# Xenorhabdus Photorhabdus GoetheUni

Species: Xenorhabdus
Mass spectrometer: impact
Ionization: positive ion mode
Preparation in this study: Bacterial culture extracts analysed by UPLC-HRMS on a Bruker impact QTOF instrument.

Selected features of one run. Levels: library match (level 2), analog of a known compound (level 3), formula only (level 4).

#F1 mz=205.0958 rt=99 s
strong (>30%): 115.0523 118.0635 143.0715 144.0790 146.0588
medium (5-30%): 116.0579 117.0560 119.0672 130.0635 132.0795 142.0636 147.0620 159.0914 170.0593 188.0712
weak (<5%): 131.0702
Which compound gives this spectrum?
Putatively Tryptophan (C11H12N2O2, [M+H]+): NC(Cc1c[nH]c2ccccc12)C(=O)O. Compound class: Indoles and derivatives.
Peak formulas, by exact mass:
  170.0593 C11H8NO+ (loss of H2O + NH3)
  159.0914 C10H11N2+ tryptophan immonium
  146.0588 C9H8NO+ (loss of C2H5NO)
  144.0790 C10H10N+ (loss of CH3NO2)
  142.0636 C10H8N+ (loss of CH5NO2)
  132.0795 C9H10N+ (piece *Cc1c[nH]c2ccccc12)
  130.0635 C9H8N+ indolylmethyl (quinolinium)
  118.0635 C8H8N+ (piece *c1c[nH]c2ccccc12)
  115.0523 C9H7+ (loss of C2H6N2O2)

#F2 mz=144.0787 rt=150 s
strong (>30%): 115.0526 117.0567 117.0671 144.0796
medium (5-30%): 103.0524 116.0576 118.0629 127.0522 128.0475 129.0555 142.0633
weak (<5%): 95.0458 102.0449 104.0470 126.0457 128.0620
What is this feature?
Ion formula C10H10N+; adduct and structure open. (p = 0.92).
Peak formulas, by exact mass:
  144.0796 C10H10N+ (precursor)
  128.0475 C9H6N+ (loss of CH4)
  127.0522 C10H7+ (loss of NH3)
  117.0671 C9H9+ (loss of HCN)
  115.0526 C9H7+ (loss of CH3N)
  103.0524 C8H7+ (loss of C2H3N)

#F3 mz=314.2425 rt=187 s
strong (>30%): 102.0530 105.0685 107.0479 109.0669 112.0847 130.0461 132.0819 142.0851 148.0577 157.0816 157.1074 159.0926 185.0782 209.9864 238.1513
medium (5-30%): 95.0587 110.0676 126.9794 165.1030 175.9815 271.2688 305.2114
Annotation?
Not annotated.

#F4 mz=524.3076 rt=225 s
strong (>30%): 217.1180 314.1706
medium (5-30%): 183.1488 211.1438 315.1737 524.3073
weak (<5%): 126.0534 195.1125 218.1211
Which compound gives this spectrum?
C25H42N5O7+; most likely C25H41N5O7 as [M+H]+. No structure assigned. (p = 0.98).
Chance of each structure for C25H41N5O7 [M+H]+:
  0.16 CCC(C)C(NC(=O)C1CCCN1)C(=O)N1CCCC1C(=O)N1CCCC1C(=O)NC(C(=O)O)C(C)O (in silico)
  0.08 CC(C)CC(NC(=O)C1CCCN1)C(=O)N1CCCC1C(=O)N1CCCC1C(=O)NC(C(=O)O)C(C)O (in silico)
  0.76 none of these
Peak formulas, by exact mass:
  524.3073 C25H42N5O7+ (precursor)
  183.1488 C10H19N2O+

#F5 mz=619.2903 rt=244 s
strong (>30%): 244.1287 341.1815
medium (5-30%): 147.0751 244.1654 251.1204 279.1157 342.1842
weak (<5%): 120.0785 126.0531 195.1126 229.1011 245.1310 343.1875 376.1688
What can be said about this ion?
C29H43N6O7S+; most likely C29H42N6O7S as [M+H]+. No structure assigned. Likely class: Polypeptides. (p = 0.96).
Chance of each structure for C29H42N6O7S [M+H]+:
  0.22 CSCCC(N)C(=O)NC(Cc1ccccc1)C(=O)N1CCCC1C(=O)N1CCCC1C(=O)NC(CCC(N)=O)C(=O)O (in silico)
  0.78 none of these
Peak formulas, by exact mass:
  147.0751 C5H11N2O3+

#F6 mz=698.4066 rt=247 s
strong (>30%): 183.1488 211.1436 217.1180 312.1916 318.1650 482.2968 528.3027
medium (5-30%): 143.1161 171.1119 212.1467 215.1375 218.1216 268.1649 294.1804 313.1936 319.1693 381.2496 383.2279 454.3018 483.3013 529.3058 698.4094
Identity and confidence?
C32H56N7O10+; most likely C32H55N7O10 as [M+H]+. No structure assigned. Likely class: Polypeptides. (p = 0.99).
Peak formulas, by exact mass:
  698.4094 C32H56N7O10+ (precursor)
  215.1375 C10H19N2O3+
  211.1436 C11H19N2O2+
  183.1488 C10H19N2O+
  171.1119 C8H15N2O2+
  143.1161 C7H15N2O+

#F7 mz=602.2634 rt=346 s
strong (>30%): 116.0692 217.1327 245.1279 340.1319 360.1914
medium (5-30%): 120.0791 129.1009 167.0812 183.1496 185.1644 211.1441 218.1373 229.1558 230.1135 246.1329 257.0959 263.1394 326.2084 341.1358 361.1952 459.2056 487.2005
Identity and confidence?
C29H40N5O7S+; most likely C29H39N5O7S as [M+H]+. No structure assigned. (p = 0.96).
Chance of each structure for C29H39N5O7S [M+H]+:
  0.22 CSCCC(NC(=O)C1CCC(=O)N1)C(=O)N1CCCC1C(=O)NC(Cc1ccccc1)C(=O)N1CCCC1C(=O)O (in silico)
  0.78 none of these
Peak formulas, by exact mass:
  229.1558 C16H21O+
  185.1644 C10H21N2O+
  167.0812 C8H11N2O2+
  120.0791 C8H10N+
  116.0692 C5H10NO2+

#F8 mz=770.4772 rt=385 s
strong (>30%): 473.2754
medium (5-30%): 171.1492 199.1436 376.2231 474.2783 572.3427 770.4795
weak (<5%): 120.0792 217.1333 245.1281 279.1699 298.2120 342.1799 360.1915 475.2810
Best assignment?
C40H64N7O8+; most likely C40H63N7O8 as [M+H]+. No structure assigned. Likely class: Polypeptides. (p = 0.96).
Chance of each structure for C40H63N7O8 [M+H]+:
  0.15 CC(C)CC(NC(=O)C(Cc1ccccc1)NC(=O)C1CCCN1C(=O)C1CCCN1C(=O)C(NC(=O)C(NC(=O)C(N)C(C)C)C(C)C)C(C)C)C(=O)O (in silico)
  0.85 none of these
Peak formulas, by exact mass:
  770.4795 C40H64N7O8+ (precursor)
  572.3427 C30H46N5O6+
  217.1333 C13H17N2O+
  199.1436 C10H19N2O2+
  171.1492 C9H19N2O+

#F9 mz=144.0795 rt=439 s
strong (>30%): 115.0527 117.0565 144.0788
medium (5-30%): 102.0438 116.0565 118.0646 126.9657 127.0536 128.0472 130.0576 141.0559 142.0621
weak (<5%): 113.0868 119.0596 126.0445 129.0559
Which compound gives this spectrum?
Ion formula C10H10N+; adduct and structure open. Likely class: Indoles and derivatives. (p = 1.00).
Peak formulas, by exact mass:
  144.0788 C10H10N+ (precursor)
  128.0472 C9H6N+ (loss of CH4)
  127.0536 C10H7+ (loss of NH3)
  118.0646 C8H8N+ (loss of C2H2)
  115.0527 C9H7+ (loss of CH3N)

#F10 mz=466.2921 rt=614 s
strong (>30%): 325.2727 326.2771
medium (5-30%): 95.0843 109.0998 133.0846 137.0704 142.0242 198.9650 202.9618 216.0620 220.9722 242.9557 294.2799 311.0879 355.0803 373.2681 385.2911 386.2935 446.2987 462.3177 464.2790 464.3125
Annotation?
LPE 17:1, C22H44NO7P, [M+H]+; lysophosphatidylethanolamine by its class-specific fragments.
Peak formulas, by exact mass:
  325.2727 C20H37O3+
  142.0242 C2H9NO4P+
  133.0846 C6H13O3+
  109.0998 C8H13+
  95.0843 C7H11+

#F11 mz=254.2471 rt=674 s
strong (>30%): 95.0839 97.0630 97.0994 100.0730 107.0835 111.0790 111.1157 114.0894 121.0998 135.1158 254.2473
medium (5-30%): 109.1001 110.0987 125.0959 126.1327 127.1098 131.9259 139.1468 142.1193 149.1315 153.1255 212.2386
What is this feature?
Ion formula C16H32NO+; adduct and structure open. (p = 1.00).
Peak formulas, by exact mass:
  254.2473 C16H32NO+ (precursor)
  153.1255 C10H17O+
  139.1468 C10H19+
  135.1158 C10H15+
  127.1098 C8H15O+
  125.0959 C8H13O+
  121.0998 C9H13+
  114.0894 C6H12NO+
  111.1157 C8H15+
  111.0790 C7H11O+
  109.1001 C8H13+
  107.0835 C8H11+
  100.0730 C5H10NO+
  97.0994 C7H13+
  97.0630 C6H9O+
  95.0839 C7H11+
